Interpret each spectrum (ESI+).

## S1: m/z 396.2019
strong (>30%): 361.1658 [C20H25O6+ loss of H2O + NH3] 379.1761 [C20H27O7+ loss of NH3] 315.1603 [C19H23O4+ loss of CH7NO3] 343.1551 [C20H23O5+ loss of 2 H2O + NH3] 333.1710
medium (5-30%): 297.1496 [C19H21O3+ loss of CH9NO4] 301.1447 [C18H21O4+ loss of C2H9NO3] 396.2046 [C20H30NO7+ (precursor)] 269.1546 [C18H21O2+] 347.1499 [C19H23O6+ loss of CH7NO] 287.1653 [C18H23O3+] 319.1549 [C18H23O5+ loss of C2H7NO2] 343.1922 255.1385 [C17H19O2+] 361.2029 273.1497 [C17H21O3+] 325.1448 361.1281
C20H30NO7+; most likely C20H26O7 as [M+NH4]+. No structure assigned. It comes off at 392 s.

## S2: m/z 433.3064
strong (>30%): 433.3071 [C25H41N2O4+ (precursor)]
medium (5-30%): 415.2962 [C25H39N2O3+ loss of H2O] 170.1179 [C9H16NO2+] 150.1276 [C10H16N+]
weak (<5%): 110.0965 [C7H12N+] 156.1024 [C8H14NO2+] 107.0858 [C8H11+] 203.1431 [C14H19O+] 196.1336 [C11H18NO2+] 161.1326 [C12H17+] 105.0700 [C8H9+] 93.0701 [C7H9+] 119.0855 [C9H11+] 161.0965 [C11H13O+] 133.1011 [C10H13+] 124.1123 [C8H14N+] 95.0856 [C7H11+] 121.1014 [C9H13+]
The ion is C25H41N2O4+. It comes off at 392 s.

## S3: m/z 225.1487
strong (>30%): 121.1013 [C9H13+] 207.1382 [C13H19O2+ loss of H2O]
medium (5-30%): 225.1488 [C13H21O3+ (precursor)] 161.1326 [C12H17+ loss of CH2O2 + H2O] 179.1432 [C12H19O+ loss of CH2O2] 149.0963 [C10H13O+ loss of C3H8O2]
weak (<5%): 123.1169 119.0857 95.0856 105.0699 107.0857 123.0804 165.0912 151.0755
C13H21O3+; most likely C13H20O3 as [M+H]+. No structure assigned. It comes off at 394 s.

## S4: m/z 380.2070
strong (>30%): 345.1702 [C20H25O5+ loss of H2O + NH3] 363.1811 [C20H27O6+ loss of NH3] 327.1595 [C20H23O4+ loss of 2 H2O + NH3] 299.1646 [C19H23O3+ loss of CH7NO3] 317.1752 [C19H25O4+ loss of CH5NO2]
medium (5-30%): 363.1427 281.1902 285.1489 [C18H21O3+ loss of C2H9NO3] 345.1333 281.1541 [C19H21O2+ loss of CH9NO4] 317.1386 [C18H21O5+ loss of C2H9NO] 303.1591 [C18H23O4+ loss of C2H7NO2] 309.1486 [C20H21O3+ loss of H9NO3] 271.1695 [C18H23O2+] 257.1542 [C17H21O2+] 380.2100 [C20H30NO6+ (precursor)] 239.1433 [C17H19O+] 173.0966 [C12H13O+]
C20H30NO6+; most likely C20H26O6 as [M+NH4]+. No structure assigned. It comes off at 395 s.

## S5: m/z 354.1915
strong (>30%): 319.1541 [C18H23O5+ loss of H2O + NH3] 337.1646 [C18H25O6+ loss of NH3] 291.1591 [C17H23O4+ loss of CH5NO2] 273.1487 [C17H21O3+ loss of CH7NO3] 301.1436 [C18H21O4+ loss of 2 H2O + NH3]
medium (5-30%): 245.1539 [C16H21O2+] 319.1903 259.1331 [C16H19O3+ loss of C2H9NO3] 277.1438 [C16H21O4+ loss of C2H7NO2] 231.1385 [C15H19O2+] 255.1382 [C17H19O2+ loss of CH9NO4] 337.1275 301.1799 221.1171 [C13H17O3+] 319.1176 203.1068 [C13H15O2+] 213.1276 [C15H17O+] 179.1068 [C11H15O2+]
C18H28NO6+; most likely C18H24O6 as [M+NH4]+. No structure assigned. It comes off at 396 s.

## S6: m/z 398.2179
strong (>30%): 363.1810 [C20H27O6+ loss of H2O + NH3] 345.1700 [C20H25O5+ loss of 2 H2O + NH3] 303.1589 [C18H23O4+ loss of C2H9NO3]
medium (5-30%): 317.1747 [C19H25O4+ loss of CH7NO3] 287.1281 [C17H19O4+] 381.1920 [C20H29O7+ loss of NH3] 285.1479 [C18H21O3+] 363.1431 327.1594 [C20H23O4+ loss of H9NO3] 299.1638 [C19H23O3+ loss of CH9NO4] 381.1537 335.1486 [C18H23O6+ loss of C2H9NO] 191.0703 [C11H11O3+] 179.1067 [C11H15O2+] 335.1857 [C19H27O5+ loss of CH5NO2] 317.1380 [C18H21O5+ loss of C2H11NO2] 261.1476 257.1539 [C17H21O2+]
C20H32NO7+; most likely C20H28O7 as [M+NH4]+. No structure assigned. It comes off at 397 s.

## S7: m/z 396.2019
strong (>30%): 361.1647 [C20H25O6+ loss of H2O + NH3] 379.1758 [C20H27O7+ loss of NH3] 315.1592 [C19H23O4+ loss of CH7NO3] 343.1542 [C20H23O5+ loss of 2 H2O + NH3] 333.1699 [C19H25O5+ loss of CH5NO2] 358.2382
medium (5-30%): 301.1437 [C18H21O4+ loss of C2H9NO3] 319.1544 [C18H23O5+ loss of C2H7NO2] 297.1488 [C19H21O3+ loss of CH9NO4] 287.1641 [C18H23O3+] 343.1913 269.1536 [C18H21O2+] 361.2025 127.0391 [C6H7O3+] 396.2061 [C20H30NO7+ (precursor)] 255.1382 [C17H19O2+] 283.1330 [C18H19O3+] 325.1436 [C20H21O4+ loss of H9NO3]
C20H30NO7+; most likely C20H26O7 as [M+NH4]+. No structure assigned. It comes off at 398 s.

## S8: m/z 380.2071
strong (>30%): 345.1700 [C20H25O5+ loss of H2O + NH3] 363.1808 [C20H27O6+ loss of NH3] 299.1644 [C19H23O3+ loss of CH7NO3] 327.1592 [C20H23O4+ loss of 2 H2O + NH3]
medium (5-30%): 317.1752 [C19H25O4+ loss of CH5NO2] 363.1426 125.0962 [C8H13O+] 380.2081 [C20H30NO6+ (precursor)] 281.1536 [C19H21O2+ loss of CH9NO4] 285.1486 [C18H21O3+ loss of C2H9NO3] 345.1332 233.1175 [C14H17O3+] 317.1382 [C18H21O5+ loss of C2H9NO] 271.1693 [C18H23O2+] 303.1598 [C18H23O4+ loss of C2H7NO2] 239.1450 327.1961 257.1538 [C17H21O2+]
C20H30NO6+; most likely C20H26O6 as [M+NH4]+. No structure assigned. It comes off at 401 s.

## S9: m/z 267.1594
strong (>30%): 111.0442 [C6H7O2+] 209.1175 [C12H17O3+ loss of C3H6O] 109.1013 [C8H13+] 249.1488 [C15H21O3+ loss of H2O] 191.1068 [C12H15O2+ loss of C3H8O2] 189.1275 [C13H17O+ loss of C2H6O3] 173.0963 [C12H13O+ loss of C3H10O3] 207.1381 [C13H19O2+ loss of C2H4O2] 121.1013 [C9H13+] 145.1014 [C11H13+] 267.1593 [C15H23O4+ (precursor)] 93.0700 [C7H9+]
medium (5-30%): 161.1327 [C12H17+] 109.0650 [C7H9O+] 133.1013 [C10H13+] 231.1383 [C15H19O2+ loss of 2 H2O] 147.1171 [C11H15+] 107.0856 [C8H11+]
C15H23O4+; most likely C15H22O4 as [M+H]+. No structure assigned. It comes off at 402 s.

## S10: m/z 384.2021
strong (>30%): 349.1646 [C19H25O6+ loss of H2O + NH3] 172.1122 [C12H14N+] 367.1751 [C19H27O7+ loss of NH3] 331.1538 [C19H23O5+ loss of 2 H2O + NH3] 303.1589 [C18H23O4+ loss of CH7NO3] 321.1696 [C18H25O5+ loss of CH5NO2] 366.2427
medium (5-30%): 331.1908 289.1434 [C17H21O4+ loss of C2H9NO3] 335.1490 [C18H23O6+ loss of CH7NO] 173.1327 [C13H17+] 307.1540 [C17H23O5+ loss of C2H7NO2] 349.2018 285.1486 [C18H21O3+ loss of CH9NO4] 257.1538 [C17H21O2+] 243.1388 [C16H19O2+] 317.1385 [C18H21O5+ loss of CH9NO2] 271.1328 [C17H19O3+]
The ion is C19H30NO7+. It comes off at 402 s.

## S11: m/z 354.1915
strong (>30%): 319.1542 [C18H23O5+ loss of H2O + NH3] 337.1646 [C18H25O6+ loss of NH3] 291.1593 [C17H23O4+ loss of CH5NO2] 273.1488 [C17H21O3+ loss of CH7NO3] 301.1438 [C18H21O4+ loss of 2 H2O + NH3] 221.1173 [C13H17O3+] 179.1069 [C11H15O2+]
medium (5-30%): 245.1540 [C16H21O2+] 203.1067 [C13H15O2+] 145.0861 [C7H13O3+] 319.1906 253.1436 [C14H21O4+] 259.1332 [C16H19O3+ loss of C2H9NO3] 84.0446 301.1800 277.1436 [C16H21O4+ loss of C2H7NO2] 151.1120 [C10H15O+] 175.1121 [C12H15O+]
The ion is C18H28NO6+. It comes off at 402 s.

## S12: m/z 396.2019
strong (>30%): 361.1648 [C20H25O6+ loss of H2O + NH3] 379.1754 [C20H27O7+ loss of NH3] 343.1544 [C20H23O5+ loss of 2 H2O + NH3] 319.1540 [C18H23O5+ loss of C2H7NO2] 315.1592 [C19H23O4+ loss of CH7NO3] 333.1700 [C19H25O5+ loss of CH5NO2]
medium (5-30%): 301.1437 [C18H21O4+ loss of C2H9NO3] 297.1490 [C19H21O3+ loss of CH9NO4] 269.1537 [C18H21O2+] 361.2024 287.1642 [C18H23O3+] 273.1485 [C17H21O3+] 343.1913 255.1382 [C17H19O2+] 347.1495 [C19H23O6+ loss of CH7NO] 333.1331 [C18H21O6+ loss of C2H9NO] 329.1385 [C19H21O5+ loss of CH9NO2] 283.1333 [C18H19O3+]
C20H30NO7+; most likely C20H26O7 as [M+NH4]+. No structure assigned. It comes off at 404 s.

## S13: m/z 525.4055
strong (>30%): 525.4056 [C33H53N2O3+ (precursor)] 246.2219 [C17H28N+]
medium (5-30%): 508.3788 [C33H50NO3+ loss of NH3]
weak (<5%): 507.3938 [C33H51N2O2+ loss of H2O] 96.0809 [C6H10N+] 133.1015 107.0857 490.3646 93.0699 122.0962 81.0700 95.0855 123.1043 121.1014 105.0698 274.2164 145.1015 124.1123
The ion is C33H53N2O3+. It comes off at 405 s.

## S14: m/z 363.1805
strong (>30%): 345.1702 [C20H25O5+ loss of H2O] 363.1799 [C20H27O6+ (precursor)] 327.1595 [C20H23O4+ loss of 2 H2O] 299.1641 [C19H23O3+ loss of CH2O2 + H2O] 285.1490 [C18H21O3+ loss of C2H6O3] 191.0705 [C11H11O3+] 281.1536 [C19H21O2+ loss of CH6O4] 161.0963 [C11H13O+] 149.0601 [C9H9O2+] 317.1752 [C19H25O4+ loss of CH2O2] 257.1537 [C17H21O2+]
medium (5-30%): 173.0962 [C12H13O+] 215.1071 [C14H15O2+] 239.1435 [C17H19O+] 309.1485 [C20H21O3+ loss of 3 H2O] 105.0700 [C8H9+] 346.1702 267.1382 [C18H19O2+ loss of C2H8O4]
The ion is C20H27O6+. It comes off at 406 s.

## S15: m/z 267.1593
strong (>30%): 267.1591 [C15H23O4+ (precursor)] 151.0755 [C9H11O2+] 249.1486 [C15H21O3+ loss of H2O] 193.0860 [C11H13O3+ loss of C4H10O] 189.1274 [C13H17O+ loss of C2H6O3] 211.0966 [C11H15O4+ loss of C4H8]
medium (5-30%): 231.1382 [C15H19O2+ loss of 2 H2O] 107.0856 [C8H11+] 207.1381 [C13H19O2+ loss of C2H4O2] 235.1330 [C14H19O3+ loss of CH4O] 119.0857 [C9H11+] 147.1168 [C11H15+] 203.1431 [C14H19O+ loss of CH2O2 + H2O] 123.0805 [C8H11O+] 161.0961 [C11H13O+] 165.0913 [C10H13O2+] 181.0860 [C10H13O3+ loss of C5H10O] 133.1012 [C10H13+]
C15H23O4+; most likely C15H22O4 as [M+H]+. No structure assigned. It comes off at 407 s.

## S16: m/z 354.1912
strong (>30%): 319.1541 [C18H23O5+ loss of H2O + NH3] 337.1647 [C18H25O6+ loss of NH3] 291.1589 [C17H23O4+ loss of CH5NO2] 273.1487 [C17H21O3+ loss of CH7NO3] 301.1436 [C18H21O4+ loss of 2 H2O + NH3]
medium (5-30%): 145.0860 [C7H13O3+] 221.1173 [C13H17O3+] 245.1540 [C16H21O2+] 179.1068 [C11H15O2+] 319.1904 259.1331 [C16H19O3+ loss of C2H9NO3] 231.1382 [C15H19O2+] 203.1069 [C13H15O2+] 301.1799 277.1434 [C16H21O4+ loss of C2H7NO2] 255.1385 [C17H19O2+ loss of CH9NO4] 133.1012 [C10H13+] 227.1433 [C16H19O+]
The ion is C18H28NO6+. It comes off at 408 s.

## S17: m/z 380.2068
strong (>30%): 345.1700 [C20H25O5+ loss of H2O + NH3] 363.1808 [C20H27O6+ loss of NH3] 327.1595 [C20H23O4+ loss of 2 H2O + NH3] 317.1750 [C19H25O4+ loss of CH5NO2] 299.1644 [C19H23O3+ loss of CH7NO3]
medium (5-30%): 363.1425 345.1327 285.1487 [C18H21O3+ loss of C2H9NO3] 317.1385 [C18H21O5+ loss of C2H9NO] 380.2095 [C20H30NO6+ (precursor)] 281.1538 [C19H21O2+ loss of CH9NO4] 271.1692 [C18H23O2+] 303.1596 [C18H23O4+ loss of C2H7NO2] 225.0680 257.1537 [C17H21O2+] 271.1333 [C17H19O3+] 243.1381 [C16H19O2+] 157.1013 [C12H13+]
C20H30NO6+; most likely C20H26O6 as [M+NH4]+. No structure assigned. It comes off at 409 s.

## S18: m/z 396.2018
strong (>30%): 361.1646 [C20H25O6+ loss of H2O + NH3] 379.1753 [C20H27O7+ loss of NH3] 343.1540 [C20H23O5+ loss of 2 H2O + NH3] 333.1699 [C19H25O5+ loss of CH5NO2] 315.1593 [C19H23O4+ loss of CH7NO3]
medium (5-30%): 301.1436 [C18H21O4+ loss of C2H9NO3] 297.1487 [C19H21O3+ loss of CH9NO4] 319.1541 [C18H23O5+ loss of C2H7NO2] 361.2025 343.1913 273.1486 [C17H21O3+] 283.1332 [C18H19O3+] 287.1644 [C18H23O3+] 255.1385 [C17H19O2+] 347.1494 [C19H23O6+ loss of CH7NO] 269.1537 [C18H21O2+] 185.1535 [C11H21O2+] 329.1384 [C19H21O5+ loss of CH9NO2]
C20H30NO7+; most likely C20H26O7 as [M+NH4]+. No structure assigned. It comes off at 410 s.

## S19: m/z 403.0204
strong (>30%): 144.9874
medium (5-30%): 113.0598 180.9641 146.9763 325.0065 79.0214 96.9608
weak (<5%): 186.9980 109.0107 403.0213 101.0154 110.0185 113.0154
Not annotated. It comes off at 415 s.

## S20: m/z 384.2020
strong (>30%): 349.1648 [C19H25O6+ loss of H2O + NH3] 367.1748 [C19H27O7+ loss of NH3] 331.1540 [C19H23O5+ loss of 2 H2O + NH3] 321.1696 [C18H25O5+ loss of CH5NO2] 307.1539 [C17H23O5+ loss of C2H7NO2] 303.1592 [C18H23O4+ loss of CH7NO3] 335.2348 331.1907 349.2015 289.1438 [C17H21O4+ loss of C2H9NO3] 335.1490 [C18H23O6+ loss of CH7NO] 344.2404 285.1487 [C18H21O3+ loss of CH9NO4]
medium (5-30%): 317.1386 [C18H21O5+ loss of CH9NO2] 257.1538 [C17H21O2+] 243.1381 [C16H19O2+] 271.1331 [C17H19O3+] 229.1232
C19H30NO7+; most likely C19H26O7 as [M+NH4]+. No structure assigned. It comes off at 417 s.

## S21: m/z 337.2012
strong (>30%): 235.1332 [C14H19O3+] 337.2010 [C19H29O5+ (precursor)] 319.2275 97.0285 [C5H5O2+] 151.0756 [C9H11O2+]
medium (5-30%): 207.1381 [C13H19O2+] 189.1277 [C13H17O+] 305.1748 [C18H25O4+ loss of CH4O] 319.1541 175.1121 [C12H15O+] 217.1228 [C14H17O2+] 319.1910 [C19H27O4+ loss of H2O] 161.0964 [C11H13O+] 129.0547 [C6H9O3+] 123.0807 [C8H11O+]
weak (<5%): 95.0857 [C7H11+] 191.1432 [C13H19O+] 273.1487 [C17H21O3+ loss of C2H8O2]
The ion is C19H29O5+. It comes off at 422 s.

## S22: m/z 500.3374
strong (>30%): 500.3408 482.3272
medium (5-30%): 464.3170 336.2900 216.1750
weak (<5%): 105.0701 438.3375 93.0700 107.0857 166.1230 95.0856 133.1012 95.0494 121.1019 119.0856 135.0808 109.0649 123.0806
No annotation. It comes off at 422 s.

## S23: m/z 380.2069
strong (>30%): 345.1700 [C20H25O5+ loss of H2O + NH3] 363.1810 [C20H27O6+ loss of NH3] 327.1598 [C20H23O4+ loss of 2 H2O + NH3] 299.1642 [C19H23O3+ loss of CH7NO3] 317.1751 [C19H25O4+ loss of CH5NO2]
medium (5-30%): 271.1694 [C18H23O2+] 285.1485 [C18H21O3+ loss of C2H9NO3] 363.1423 303.1592 [C18H23O4+ loss of C2H7NO2] 281.1540 [C19H21O2+ loss of CH9NO4] 380.2085 [C20H30NO6+ (precursor)] 257.1540 [C17H21O2+] 345.1334 317.1380 [C18H21O5+ loss of C2H9NO] 213.1277 [C15H17O+] 309.1486 [C20H21O3+ loss of H9NO3] 95.0856 [C7H11+] 119.0856 [C9H11+]
C20H30NO6+; most likely C20H26O6 as [M+NH4]+. No structure assigned. It comes off at 424 s.

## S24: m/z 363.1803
strong (>30%): 299.1645 [C19H23O3+ loss of CH2O2 + H2O] 345.1700 [C20H25O5+ loss of H2O] 327.1598 [C20H23O4+ loss of 2 H2O] 303.1595 [C18H23O4+ loss of C2H4O2] 363.1803 [C20H27O6+ (precursor)]
medium (5-30%): 285.1491 [C18H21O3+ loss of C2H6O3] 257.1538 [C17H21O2+] 317.1744 [C19H25O4+ loss of CH2O2] 281.1539 [C19H21O2+ loss of CH6O4] 271.1696 [C18H23O2+ loss of C2H4O4] 161.0961 [C11H13O+] 191.0706 [C11H11O3+] 119.0857 [C9H11+] 107.0857 [C8H11+] 346.1727 133.1013 [C10H13+] 239.1434 [C17H19O+] 163.1119 [C11H15O+]
The ion is C20H27O6+. It comes off at 425 s.

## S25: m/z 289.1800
strong (>30%): 289.1798 [C18H25O3+ (precursor)] 231.1382 [C15H19O2+ loss of C3H6O] 271.1693 [C18H23O2+ loss of H2O]
medium (5-30%): 229.1584 [C16H21O+ loss of C2H4O2] 213.1275 [C15H17O+ loss of C3H8O2] 205.1224 [C13H17O2+ loss of C5H8O] 219.1382 [C14H19O2+ loss of C4H6O] 189.1275 [C13H17O+] 187.1119 [C13H15O+] 85.0650 [C5H9O+] 185.1326 [C14H17+] 175.0756 [C11H11O2+] 171.1169 [C13H15+] 247.1691 [C16H23O2+ loss of C2H2O] 135.0806 [C9H11O+] 201.1274 [C14H17O+ loss of C4H8O2] 163.1118 [C11H15O+] 173.0964 [C12H13O+]
The ion is C18H25O3+. It comes off at 426 s.

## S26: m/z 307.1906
strong (>30%): 307.1896 [C18H27O4+ (precursor)] 231.1382 [C15H19O2+ loss of C3H8O2] 249.1488 [C15H21O3+ loss of C3H6O]
medium (5-30%): 141.0547 [C7H9O3+] 289.1785 165.0912 [C10H13O2+] 271.1685 289.1428 125.0961 [C8H13O+] 109.1013 [C8H13+] 125.0599 [C7H9O2+] 290.1817 99.0442 [C5H7O2+] 261.1491 [C16H21O3+ loss of C2H6O] 191.1068 [C12H15O2+] 107.0856 [C8H11+] 189.1275 [C13H17O+] 213.1281 [C15H17O+ loss of C3H10O3]
The ion is C18H27O4+. It comes off at 426 s.

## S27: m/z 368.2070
strong (>30%): 333.1701 [C19H25O5+ loss of H2O + NH3] 351.1805 [C19H27O6+ loss of NH3] 287.1644 [C18H23O3+ loss of CH7NO3] 305.1750 [C18H25O4+ loss of CH5NO2] 315.1593 [C19H23O4+ loss of 2 H2O + NH3]
medium (5-30%): 273.1487 [C17H21O3+ loss of C2H9NO3] 101.0599 [C5H9O2+] 351.1428 259.1697 [C17H23O2+] 269.1540 [C18H21O2+ loss of CH9NO4] 319.1545 [C18H23O5+ loss of CH7NO] 291.1594 [C17H23O4+ loss of C2H7NO2] 333.1331 333.2068 245.1537 [C16H21O2+] 305.1385 [C17H21O5+ loss of C2H9NO] 315.1958 133.1014 [C10H13+]
C19H30NO6+; most likely C19H26O6 as [M+NH4]+. No structure assigned. It comes off at 429 s.

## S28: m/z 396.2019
strong (>30%): 361.1644 [C20H25O6+ loss of H2O + NH3] 379.1751 [C20H27O7+ loss of NH3] 333.1699 [C19H25O5+ loss of CH5NO2] 315.1591 [C19H23O4+ loss of CH7NO3] 361.2023 343.1539 [C20H23O5+ loss of 2 H2O + NH3] 343.1912
medium (5-30%): 319.1538 [C18H23O5+ loss of C2H7NO2] 301.1436 [C18H21O4+ loss of C2H9NO3] 347.1492 [C19H23O6+ loss of CH7NO] 297.1489 [C19H21O3+ loss of CH9NO4] 269.1539 [C18H21O2+] 315.1956 287.1644 [C18H23O3+] 273.1487 [C17H21O3+] 379.2127 283.1329 [C18H19O3+] 255.1383 [C17H19O2+]
C20H30NO7+; most likely C20H26O7 as [M+NH4]+. No structure assigned. It comes off at 429 s.

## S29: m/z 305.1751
strong (>30%): 151.0755 [C9H11O2+] 305.1754 [C18H25O4+ (precursor)] 109.0650 [C7H9O+] 263.1644 [C16H23O3+ loss of C2H2O] 287.1643 [C18H23O3+ loss of H2O] 287.2056
medium (5-30%): 245.1538 [C16H21O2+ loss of C2H4O2] 247.1329 [C15H19O3+ loss of C3H6O] 259.1696 [C17H23O2+ loss of CH2O2] 286.6999 227.1435 [C16H19O+ loss of C2H6O3] 269.1538 [C18H21O2+ loss of 2 H2O] 286.1988 287.1285 107.0857 [C8H11+] 173.0965 [C12H13O+] 171.1169 [C13H15+] 153.0911 [C9H13O2+]
The ion is C18H25O4+. It comes off at 430 s.

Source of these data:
Source given for the study: Ocean Environmental Samples
MS platform: Q Exactive
Sample metadata: method: Q Exactive LC-MS
Data set: 220420 PlumesBlooms EnvMetabOrbi
Tags: Ocean
MassIVE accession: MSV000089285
